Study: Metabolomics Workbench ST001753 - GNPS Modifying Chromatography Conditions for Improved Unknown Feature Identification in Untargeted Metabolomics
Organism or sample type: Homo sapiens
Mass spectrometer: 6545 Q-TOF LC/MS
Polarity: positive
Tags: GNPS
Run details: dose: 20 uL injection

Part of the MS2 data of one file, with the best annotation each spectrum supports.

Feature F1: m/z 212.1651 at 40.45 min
mz = 43.054 y = 27 ann = C3H7+
mz = 55.055 y = 59 ann = C4H7+
mz = 57.070 y = 62 ann = C4H9+
mz = 58.066 y = 17
mz = 67.054 y = 30 ann = C5H7+
mz = 69.070 y = 100 ann = C5H9+
mz = 79.054 y = 31 ann = C6H7+
mz = 81.068 y = 32
mz = 83.085 y = 70 ann = C6H11+
mz = 84.081 y = 16 ann = C5H10N+
mz = 93.071 y = 42 ann = C7H9+
mz = 95.084 y = 27
mz = 97.065 y = 43 ann = C6H9O+
mz = 100.074 y = 16
mz = 109.102 y = 16 ann = C8H13+
mz = 114.089 y = 20
mz = 149.132 y = 33 ann = C11H17+
mz = 166.159 y = 45 ann = C11H20N+
Assignment: Composition C12H22NO2+; not identified further. Confidence 0.99.

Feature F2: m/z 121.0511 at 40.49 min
mz = 40.018 y = 1 ann = C2H2N+
mz = 43.029 y = 3
mz = 44.992 y = 1
mz = 52.018 y = 3 ann = C3H2N+
mz = 62.982 y = 2
mz = 67.029 y = 21 ann = C3H3N2+
mz = 91.054 y = 2
mz = 94.040 y = 50 ann = C4H4N3+
mz = 121.051 y = 100 ann = C5H5N4+ precursor
Assignment: Purine, C5H4N4, [M+H]+, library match (level 2). SMILES c1ncc2nc[nH]c2n1

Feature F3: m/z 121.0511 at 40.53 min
mz = 43.030 y = 2
mz = 44.992 y = 1
mz = 52.018 y = 3 ann = C3H2N+
mz = 67.030 y = 21 ann = C3H3N2+
mz = 91.053 y = 1
mz = 94.040 y = 51 ann = C4H4N3+
mz = 105.069 y = 2
mz = 121.051 y = 100 ann = C5H5N4+ precursor
Assignment: Neutral formula C5H4N4 ([M+H]+); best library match Purine, SMILES c1ncc2nc[nH]c2n1. A positional isomer or stereoisomer could give the same spectrum.

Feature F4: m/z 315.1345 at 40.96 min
mz = 96.045 y = 10
mz = 136.075 y = 10 ann = C8H10NO+
mz = 150.091 y = 12 ann = C9H12NO+
mz = 174.090 y = 7
mz = 178.085 y = 9 ann = C10H12NO2+
mz = 186.089 y = 7
mz = 188.071 y = 7 ann = C11H10NO2+
mz = 227.118 y = 8 ann = C14H15N2O+
mz = 231.113 y = 14 ann = C13H15N2O2+
mz = 243.114 y = 11
mz = 245.128 y = 8 ann = C14H17N2O2+
mz = 255.112 y = 13 ann = C15H15N2O2+
mz = 269.127 y = 11 ann = C16H17N2O2+
mz = 270.112 y = 9 ann = C16H16NO3+
mz = 273.123 y = 7 ann = C15H17N2O3+
mz = 287.140 y = 12 ann = C16H19N2O3+
mz = 297.122 y = 9 ann = C17H17N2O3+
mz = 315.134 y = 100 ann = C17H19N2O4+ precursor
Assignment: Tentative composition C17H19N2O4+. Confidence 0.76.

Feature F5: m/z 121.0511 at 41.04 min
mz = 43.030 y = 2
mz = 52.018 y = 5 ann = C3H2N+
mz = 65.039 y = 8
mz = 67.029 y = 21 ann = C3H3N2+
mz = 77.039 y = 3
mz = 91.054 y = 3
mz = 93.034 y = 2
mz = 94.040 y = 61 ann = C4H4N3+
mz = 121.051 y = 100 ann = C5H5N4+ precursor
Assignment: Neutral formula C5H4N4 ([M+H]+); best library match Purine, SMILES c1ncc2nc[nH]c2n1. Stereochemistry is not determined.

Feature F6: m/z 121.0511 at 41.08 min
mz = 43.029 y = 4
mz = 52.019 y = 5 ann = C3H2N+
mz = 60.986 y = 1
mz = 65.039 y = 7
mz = 67.030 y = 22 ann = C3H3N2+
mz = 77.039 y = 2
mz = 79.943 y = 1
mz = 93.033 y = 2
mz = 94.040 y = 64 ann = C4H4N3+
mz = 121.051 y = 100 ann = C5H5N4+ precursor
Assignment: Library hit: Purine; C5H4N4; [M+H]+; c1nc2cncnc2[nH]1. Stereochemistry is not determined.

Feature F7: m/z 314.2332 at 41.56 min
mz = 60.081 y = 15 ann = C3H10N+
mz = 69.070 y = 4 ann = C5H9+
mz = 85.028 y = 100 ann = C4H5O2+
mz = 144.102 y = 3
mz = 255.159 y = 6 ann = C14H23O4+
mz = 314.231 y = 13 ann = C17H32NO4+ precursor
Assignment: Fragments are those of a acylcarnitine. Mass fits CAR 10:1, C17H31NO4, as [M+H]+.

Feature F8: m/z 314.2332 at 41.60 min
mz = 60.081 y = 13 ann = C3H10N+
mz = 85.028 y = 100 ann = C4H5O2+
mz = 144.101 y = 3
mz = 255.159 y = 4 ann = C14H23O4+
mz = 314.232 y = 13 ann = C17H32NO4+ precursor
Assignment: Fragments are those of a acylcarnitine. Mass fits CAR 10:1, C17H31NO4, as [M+H]+. Double-bond position and branching are not determined.

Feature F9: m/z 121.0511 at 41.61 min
mz = 43.029 y = 2
mz = 52.019 y = 4 ann = C3H2N+
mz = 60.986 y = 1
mz = 67.029 y = 15 ann = C3H3N2+
mz = 77.039 y = 2
mz = 79.054 y = 1
mz = 79.942 y = 1
mz = 94.040 y = 51 ann = C4H4N3+
mz = 121.051 y = 100 ann = C5H5N4+ precursor
Assignment: Purine, C5H4N4, [M+H]+, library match (level 2). SMILES c1ncc2nc[nH]c2n1

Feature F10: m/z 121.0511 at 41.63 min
mz = 43.029 y = 4
mz = 52.019 y = 4 ann = C3H2N+
mz = 67.030 y = 21 ann = C3H3N2+
mz = 77.039 y = 5
mz = 94.040 y = 60 ann = C4H4N3+
mz = 121.051 y = 100 ann = C5H5N4+ precursor
Assignment: Level 2: Purine | C5H4N4 | [M+H]+ | c1ncc2nc[nH]c2n1

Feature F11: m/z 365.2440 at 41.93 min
mz = 130.050 y = 23 ann = C5H8NO3+
mz = 147.076 y = 31 ann = C5H11N2O3+
mz = 219.174 y = 100 ann = C15H23O+
mz = 220.177 y = 5
Assignment: C20H33N2O4+; most likely C20H32N2O4 as [M+H]+. No structure assigned. Confidence 0.99.
Chance of each structure for C20H32N2O4 [M+H]+: CC(C)(C)c1cc(CNC(CCC(N)=O)C(=O)O)cc(C(C)(C)C)c1O (in silico) (22%); something else (78%)

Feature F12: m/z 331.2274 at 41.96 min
mz = 93.069 y = 8 ann = C7H9+
mz = 105.071 y = 8
mz = 125.093 y = 8
mz = 125.132 y = 8 ann = C9H17+
mz = 159.116 y = 10 ann = C12H15+
mz = 161.096 y = 18 ann = C11H13O+
mz = 173.097 y = 14 ann = C12H13O+
mz = 185.097 y = 7
mz = 189.127 y = 8 ann = C13H17O+
mz = 210.183 y = 9
mz = 230.104 y = 16
mz = 249.154 y = 8
mz = 253.193 y = 42
mz = 271.206 y = 65 ann = C19H27O+
mz = 283.204 y = 12 ann = C20H27O+
mz = 295.206 y = 30 ann = C21H27O+
mz = 313.215 y = 12 ann = C21H29O2+
mz = 331.225 y = 100 ann = C21H31O3+ precursor
Assignment: Composition C21H31O3+; not identified further. Confidence 1.00.
Chance of each structure: 16,17-Epoxypregnenolone, CC(=O)C12OC1CC1C3CC=C4CC(O)CCC4(C)C3CCC12C as [M+H]+ (20%); CC(=O)OC1CCC2(C)C(CCC3C4=CCC(=O)C4(C)CCC32)C1 as [M+H]+ (14%); CC(=O)C1(O)CCC2C3CC(O)C4CC(=O)CCC4(C)C3CCC21C as [M+H-H2O]+ (4%); CC(=O)OC1CCC2C3CC=C4CCC(=O)CC4(C)C3CCC12C as [M+H]+ (4%); something else (58%)

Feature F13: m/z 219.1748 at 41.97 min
mz = 55.018 y = 3
mz = 55.055 y = 4 ann = C4H7+
mz = 69.034 y = 3 ann = C4H5O+
mz = 81.070 y = 4 ann = C6H9+
mz = 91.053 y = 3
mz = 93.070 y = 5 ann = C7H9+
mz = 117.069 y = 4 ann = C9H9+
mz = 119.086 y = 9
mz = 121.101 y = 10 ann = C9H13+
mz = 133.100 y = 2
mz = 145.101 y = 5 ann = C11H13+
mz = 155.084 y = 3
mz = 160.081 y = 3
mz = 161.095 y = 5 ann = C11H13O+
mz = 161.132 y = 4 ann = C12H17+
mz = 187.112 y = 5
mz = 203.143 y = 71 ann = C14H19O+
mz = 219.174 y = 100 ann = C15H23O+ precursor
Assignment: Composition C15H23O+; not identified further. Confidence 1.00.

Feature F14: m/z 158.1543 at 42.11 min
mz = 41.039 y = 50 ann = C3H5+
mz = 46.029 y = 100 ann = CH4NO+
mz = 57.070 y = 86 ann = C4H9+
mz = 57.935 y = 4
mz = 72.986 y = 3
mz = 74.060 y = 2
mz = 98.961 y = 3
mz = 102.091 y = 31 ann = C5H12NO+
mz = 158.153 y = 16 ann = C9H20NO+ precursor
Assignment: C9H20NO+; most likely C9H19NO as [M+H]+. No structure assigned. Confidence 0.99.

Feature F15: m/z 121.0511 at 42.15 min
mz = 43.030 y = 2
mz = 52.018 y = 4 ann = C3H2N+
mz = 65.039 y = 8
mz = 67.029 y = 25 ann = C3H3N2+
mz = 67.052 y = 2
mz = 77.038 y = 2
mz = 93.035 y = 2
mz = 94.040 y = 65 ann = C4H4N3+
mz = 121.051 y = 100 ann = C5H5N4+ precursor
Assignment: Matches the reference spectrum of Purine. Formula C5H4N4, ion [M+H]+, structure c1ncc2nc[nH]c2n1. No standard was run, so an isomer is possible.

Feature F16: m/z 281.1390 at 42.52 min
mz = 55.055 y = 8 ann = C4H7+
mz = 87.044 y = 16 ann = C4H7O2+
mz = 107.085 y = 10 ann = C8H11+
mz = 115.039 y = 41 ann = C5H7O3+
mz = 147.043 y = 12
mz = 149.095 y = 10 ann = C10H13O+
mz = 163.112 y = 11 ann = C11H15O+
mz = 165.056 y = 14
mz = 175.111 y = 11 ann = C12H15O+
mz = 179.070 y = 100 ann = C10H11O3+
mz = 185.096 y = 16 ann = C13H13O+
mz = 189.091 y = 42 ann = C12H13O2+
mz = 190.091 y = 9
mz = 193.047 y = 9
mz = 203.106 y = 69 ann = C13H15O2+
mz = 207.101 y = 38 ann = C12H15O3+
mz = 221.116 y = 26 ann = C13H17O3+
mz = 231.102 y = 15 ann = C14H15O3+
Assignment: Composition C15H21O5+; not identified further. Confidence 0.99.

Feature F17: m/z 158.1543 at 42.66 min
mz = 41.039 y = 42 ann = C3H5+
mz = 44.979 y = 6
mz = 46.029 y = 100 ann = CH4NO+
mz = 52.948 y = 12
mz = 53.947 y = 6
mz = 57.070 y = 63 ann = C4H9+
mz = 57.935 y = 32
mz = 65.941 y = 6
mz = 67.935 y = 6
mz = 70.942 y = 5
mz = 88.955 y = 5
mz = 96.937 y = 28
mz = 96.959 y = 6
mz = 97.942 y = 10
mz = 98.962 y = 27
mz = 102.091 y = 45 ann = C5H12NO+
mz = 116.106 y = 5 ann = C6H14NO+
mz = 158.155 y = 7 ann = C9H20NO+ precursor
Assignment: C9H20NO+; most likely C9H19NO as [M+H]+. No structure assigned. Confidence 0.95.
Chance of each structure for C9H19NO [M+H]+: N,N-dibutylformamide, CCCCN(C=O)CCCC (17%); N,N-bis(2-methylpropyl)formamide, CC(C)CN(C=O)CC(C)C (6%); something else (77%)

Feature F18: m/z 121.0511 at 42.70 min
mz = 43.030 y = 3
mz = 44.992 y = 2
mz = 52.018 y = 3 ann = C3H2N+
mz = 65.039 y = 2
mz = 67.029 y = 28 ann = C3H3N2+
mz = 94.040 y = 67 ann = C4H4N3+
mz = 121.051 y = 100 ann = C5H5N4+ precursor
Assignment: [M+H]+, C5H4N4, c1ncc2nc[nH]c2n1, Purine [level 2]

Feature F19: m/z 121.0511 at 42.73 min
mz = 40.019 y = 5 ann = C2H2N+
mz = 43.030 y = 2
mz = 52.019 y = 7 ann = C3H2N+
mz = 67.030 y = 24 ann = C3H3N2+
mz = 79.054 y = 1
mz = 91.055 y = 2
mz = 92.900 y = 2
mz = 94.040 y = 65 ann = C4H4N3+
mz = 121.051 y = 100 ann = C5H5N4+ precursor
Assignment: Level 2: Purine | C5H4N4 | [M+H]+ | c1ncc2nc[nH]c2n1 No standard was run, so an isomer is possible.

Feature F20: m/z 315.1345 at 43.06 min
mz = 84.959 y = 5
mz = 165.969 y = 5
mz = 175.086 y = 6 ann = C10H11N2O+
mz = 201.073 y = 4
mz = 219.098 y = 7
mz = 237.099 y = 5
mz = 241.132 y = 6 ann = C15H17N2O+
mz = 253.102 y = 5
mz = 255.112 y = 7 ann = C15H15N2O2+
mz = 269.128 y = 62 ann = C16H17N2O2+
mz = 270.128 y = 6
mz = 282.100 y = 10 ann = C16H14N2O3+•
mz = 287.138 y = 46 ann = C16H19N2O3+
mz = 288.143 y = 8
mz = 297.123 y = 88 ann = C17H17N2O3+
mz = 298.130 y = 5
mz = 300.109 y = 4
mz = 315.133 y = 100 ann = C17H19N2O4+ precursor
Assignment: C17H19N2O4+; most likely C17H18N2O4 as [M+H]+. No structure assigned. Confidence 0.79.
Chance of each structure for C17H18N2O4 [M+H]+: C=CC1=C(C)C(=O)NC1=Cc1[nH]c(C=O)c(CCC(=O)O)c1C (21%); C=CC1=C(C)C(=Cc2[nH]c(C=O)c(CCC(=O)O)c2C)NC1=O (4%); something else (75%)

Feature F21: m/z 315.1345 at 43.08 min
mz = 51.938 y = 4
mz = 71.049 y = 5 ann = C4H7O+
mz = 85.028 y = 13 ann = C4H5O2+
mz = 119.087 y = 6
mz = 122.060 y = 4 ann = C7H8NO+
mz = 168.867 y = 4
mz = 201.079 y = 14 ann = C12H11NO2+•
mz = 226.107 y = 5 ann = C11H16NO4+
mz = 227.070 y = 4
mz = 227.114 y = 5
mz = 255.112 y = 8 ann = C15H15N2O2+
mz = 269.128 y = 74 ann = C16H17N2O2+
mz = 270.133 y = 5
mz = 282.099 y = 8
mz = 287.138 y = 44 ann = C16H19N2O3+
mz = 297.123 y = 100 ann = C17H17N2O3+
mz = 300.108 y = 4
mz = 315.134 y = 96 ann = C17H19N2O4+ precursor
Assignment: C17H19N2O4+; most likely C17H18N2O4 as [M+H]+. No structure assigned. Confidence 0.79.
Chance of each structure for C17H18N2O4 [M+H]+: C=CC1=C(C)C(=O)NC1=Cc1[nH]c(C=O)c(CCC(=O)O)c1C (21%); C=CC1=C(C)C(=Cc2[nH]c(C=O)c(CCC(=O)O)c2C)NC1=O (4%); something else (75%)

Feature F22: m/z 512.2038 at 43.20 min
mz = 313.118 y = 5 ann = C17H17N2O4+
mz = 319.126 y = 3
mz = 448.186 y = 6 ann = C25H26N3O5+
mz = 466.196 y = 24 ann = C25H28N3O6+
mz = 476.181 y = 28 ann = C26H26N3O6+
mz = 477.182 y = 2
mz = 494.191 y = 100 ann = C26H28N3O7+
mz = 495.195 y = 12
mz = 512.202 y = 10 ann = C26H30N3O8+ precursor
Assignment: C26H30N3O8+; most likely C26H29N3O8 as [M+H]+. No structure assigned. Confidence 0.71.

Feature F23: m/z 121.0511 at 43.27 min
mz = 43.030 y = 5
mz = 52.018 y = 4 ann = C3H2N+
mz = 60.986 y = 2
mz = 62.981 y = 2
mz = 67.029 y = 20 ann = C3H3N2+
mz = 77.039 y = 2
mz = 91.054 y = 2
mz = 94.040 y = 76 ann = C4H4N3+
mz = 121.051 y = 100 ann = C5H5N4+ precursor
Assignment: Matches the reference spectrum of Purine. Formula C5H4N4, ion [M+H]+, structure c1ncc2nc[nH]c2n1. Stereochemistry is not determined.

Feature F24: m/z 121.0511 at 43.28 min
mz = 43.030 y = 3
mz = 52.018 y = 5 ann = C3H2N+
mz = 67.029 y = 17 ann = C3H3N2+
mz = 72.986 y = 2
mz = 77.038 y = 4
mz = 78.046 y = 2
mz = 79.941 y = 2
mz = 91.055 y = 3
mz = 94.040 y = 66 ann = C4H4N3+
mz = 121.051 y = 100 ann = C5H5N4+ precursor
Assignment: Level 2: Purine | C5H4N4 | [M+H]+ | c1ncc2nc[nH]c2n1 Isomers are not excluded.

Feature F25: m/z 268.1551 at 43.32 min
mz = 81.070 y = 2
mz = 102.045 y = 4
mz = 117.070 y = 8 ann = C9H9+
mz = 121.065 y = 11 ann = C8H9O+
mz = 136.061 y = 2
mz = 138.100 y = 2
mz = 145.101 y = 90 ann = C11H13+
mz = 146.103 y = 2
mz = 155.085 y = 6 ann = C12H11+
mz = 173.096 y = 100 ann = C12H13O+
mz = 177.091 y = 56 ann = C11H13O2+
mz = 178.095 y = 3
mz = 191.107 y = 43 ann = C12H15O2+
mz = 205.122 y = 67 ann = C13H17O2+
mz = 220.874 y = 2
mz = 233.057 y = 2
mz = 233.116 y = 100 ann = C14H17O3+
Assignment: C14H22NO4+; most likely C14H18O4 as [M+NH4]+. No structure assigned. Confidence 0.97.
Chance of each structure for C14H18O4 [M+NH4]+: COC(=O)C(C)c1ccc(CC(C)C(=O)O)cc1 (in silico) (17%); something else (83%)

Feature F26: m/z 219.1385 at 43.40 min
mz = 55.054 y = 8 ann = C4H7+
mz = 59.013 y = 5 ann = C2H3O2+
mz = 81.069 y = 4
mz = 91.054 y = 14 ann = C7H7+
mz = 105.070 y = 21 ann = C8H9+
mz = 115.053 y = 5 ann = C9H7+
mz = 117.069 y = 85 ann = C9H9+
mz = 118.077 y = 8
mz = 119.085 y = 6 ann = C9H11+
mz = 121.064 y = 64 ann = C8H9O+
mz = 121.099 y = 4
mz = 129.068 y = 4
mz = 131.085 y = 15 ann = C10H11+
mz = 133.101 y = 4 ann = C10H13+
mz = 145.065 y = 12 ann = C10H9O+
mz = 159.116 y = 100 ann = C12H15+
mz = 177.090 y = 36 ann = C11H13O2+
mz = 203.142 y = 24
Assignment: Composition C14H19O2+; not identified further. Confidence 1.00.

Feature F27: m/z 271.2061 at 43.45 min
mz = 81.070 y = 58 ann = C6H9+
mz = 93.070 y = 50 ann = C7H9+
mz = 95.085 y = 38 ann = C7H11+
mz = 97.064 y = 87 ann = C6H9O+
mz = 105.069 y = 34 ann = C8H9+
mz = 109.101 y = 41 ann = C8H13+
mz = 119.086 y = 46 ann = C9H11+
mz = 145.101 y = 53 ann = C11H13+
mz = 147.117 y = 45 ann = C11H15+
mz = 161.094 y = 36
mz = 161.131 y = 36
mz = 171.117 y = 47 ann = C13H15+
mz = 173.132 y = 36 ann = C13H17+
mz = 175.148 y = 33 ann = C13H19+
mz = 197.132 y = 46 ann = C15H17+
mz = 213.163 y = 41 ann = C16H21+
mz = 253.194 y = 100 ann = C19H25+
mz = 271.205 y = 85 ann = C19H27O+ precursor
Assignment: Composition C19H27O+; not identified further. Confidence 1.00.
Chance of each structure: CC12CCC3C(C=CC4=CCCCC43C)C1CCC2=O as [M+H]+ (25%); Dehydroepiandrosterone, CC12CCC3C(CC=C4CC(O)CCC43C)C1CCC2=O as [M+H-H2O]+ (10%); CC12CCC3C(C(O)C=C4CCCCC43C)C1CCC2=O as [M+H-H2O]+ (4%); something else (61%)

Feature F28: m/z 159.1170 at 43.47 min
mz = 43.055 y = 13 ann = C3H7+
mz = 46.028 y = 4
mz = 52.948 y = 10
mz = 55.054 y = 33 ann = C4H7+
mz = 55.934 y = 10
mz = 57.935 y = 63
mz = 91.054 y = 48 ann = C7H7+
mz = 96.937 y = 25
mz = 96.960 y = 4
mz = 98.961 y = 33
mz = 105.070 y = 8 ann = C8H9+
mz = 115.054 y = 37 ann = C9H7+
mz = 116.061 y = 9
mz = 117.070 y = 100 ann = C9H9+
mz = 129.070 y = 16 ann = C10H9+
mz = 131.085 y = 7 ann = C10H11+
mz = 144.094 y = 5
mz = 159.116 y = 12 ann = C12H15+ precursor
Assignment: Composition C12H15+; not identified further. Confidence 0.99.

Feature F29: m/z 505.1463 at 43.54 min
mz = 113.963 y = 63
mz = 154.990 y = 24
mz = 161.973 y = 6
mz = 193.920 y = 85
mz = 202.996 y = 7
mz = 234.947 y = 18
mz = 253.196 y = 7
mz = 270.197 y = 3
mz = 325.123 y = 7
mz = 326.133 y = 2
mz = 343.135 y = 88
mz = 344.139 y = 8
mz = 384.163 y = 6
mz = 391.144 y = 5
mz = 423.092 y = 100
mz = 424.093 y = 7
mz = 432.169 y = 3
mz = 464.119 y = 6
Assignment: No confident match or formula.
